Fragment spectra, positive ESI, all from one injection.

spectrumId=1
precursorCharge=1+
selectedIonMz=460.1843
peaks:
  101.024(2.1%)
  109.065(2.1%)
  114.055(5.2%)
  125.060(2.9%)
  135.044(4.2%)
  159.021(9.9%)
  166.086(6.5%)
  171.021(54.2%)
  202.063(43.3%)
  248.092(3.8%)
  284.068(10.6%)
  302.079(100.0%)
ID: No annotation. Eluted at 6.8 min.

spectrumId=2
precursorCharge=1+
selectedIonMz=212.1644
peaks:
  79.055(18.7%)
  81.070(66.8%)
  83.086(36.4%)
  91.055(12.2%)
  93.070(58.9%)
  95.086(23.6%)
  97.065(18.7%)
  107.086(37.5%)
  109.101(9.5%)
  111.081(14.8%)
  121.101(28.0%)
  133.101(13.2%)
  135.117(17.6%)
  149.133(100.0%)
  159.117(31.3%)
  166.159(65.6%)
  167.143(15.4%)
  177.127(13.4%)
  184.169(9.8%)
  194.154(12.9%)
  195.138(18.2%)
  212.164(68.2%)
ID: The ion is C12H22NO2+. (p = 1.00). Eluted at 6.7 min.

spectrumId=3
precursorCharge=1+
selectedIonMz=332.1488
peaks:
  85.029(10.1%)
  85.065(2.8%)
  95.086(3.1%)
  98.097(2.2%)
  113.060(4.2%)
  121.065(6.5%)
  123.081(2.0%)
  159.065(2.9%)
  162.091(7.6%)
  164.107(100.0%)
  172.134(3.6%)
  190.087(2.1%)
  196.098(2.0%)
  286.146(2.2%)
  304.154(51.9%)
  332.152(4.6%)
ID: The ion is C18H22NO5+. (p = 0.97). Eluted at 7.0 min.

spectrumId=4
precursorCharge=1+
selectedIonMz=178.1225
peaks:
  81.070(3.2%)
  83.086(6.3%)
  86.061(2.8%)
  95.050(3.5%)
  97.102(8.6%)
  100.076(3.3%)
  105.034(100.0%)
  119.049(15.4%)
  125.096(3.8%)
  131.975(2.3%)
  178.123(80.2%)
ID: The ion is C11H16NO+. (p = 1.00). Eluted at 6.8 min.

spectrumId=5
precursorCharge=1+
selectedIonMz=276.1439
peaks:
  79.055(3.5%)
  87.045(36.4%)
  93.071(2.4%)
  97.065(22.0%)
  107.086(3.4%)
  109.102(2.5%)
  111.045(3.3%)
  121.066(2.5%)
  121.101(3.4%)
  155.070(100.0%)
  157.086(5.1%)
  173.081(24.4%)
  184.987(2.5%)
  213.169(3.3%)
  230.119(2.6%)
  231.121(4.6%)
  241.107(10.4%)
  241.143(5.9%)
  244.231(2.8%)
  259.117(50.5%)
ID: The ion is C12H22NO6+. (p = 1.00). Eluted at 6.8 min.

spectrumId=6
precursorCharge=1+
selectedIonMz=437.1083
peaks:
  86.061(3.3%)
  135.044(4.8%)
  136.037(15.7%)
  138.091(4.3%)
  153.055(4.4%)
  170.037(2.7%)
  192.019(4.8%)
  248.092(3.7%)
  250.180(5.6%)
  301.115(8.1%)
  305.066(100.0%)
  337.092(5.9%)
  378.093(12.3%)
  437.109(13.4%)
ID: Unknown. Eluted at 6.9 min.

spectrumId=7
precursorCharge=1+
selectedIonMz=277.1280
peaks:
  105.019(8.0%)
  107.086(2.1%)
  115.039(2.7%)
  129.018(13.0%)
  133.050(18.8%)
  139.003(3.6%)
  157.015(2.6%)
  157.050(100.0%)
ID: [M+H]+ of Triethyl citrate (C12H20O7); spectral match. CCOC(=O)C(O)(CC(=O)OCC)CC(=O)OCC. Compound class: Organic acids and derivatives / Carboxylic acids and derivatives. Eluted at 6.8 min.

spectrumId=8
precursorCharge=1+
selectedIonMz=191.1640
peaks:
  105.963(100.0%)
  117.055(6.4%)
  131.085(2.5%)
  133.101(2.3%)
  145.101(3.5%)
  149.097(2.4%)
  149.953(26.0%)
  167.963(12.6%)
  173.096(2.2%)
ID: Unassigned. Eluted at 6.7 min.

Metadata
Source given for the study: environmental samples
Instrument: Q Exactive
Preparation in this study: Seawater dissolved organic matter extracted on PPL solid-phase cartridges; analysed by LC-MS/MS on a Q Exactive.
Extract: PPL solid phase extraction
Setting: coastal survey (MBHUI)
Material: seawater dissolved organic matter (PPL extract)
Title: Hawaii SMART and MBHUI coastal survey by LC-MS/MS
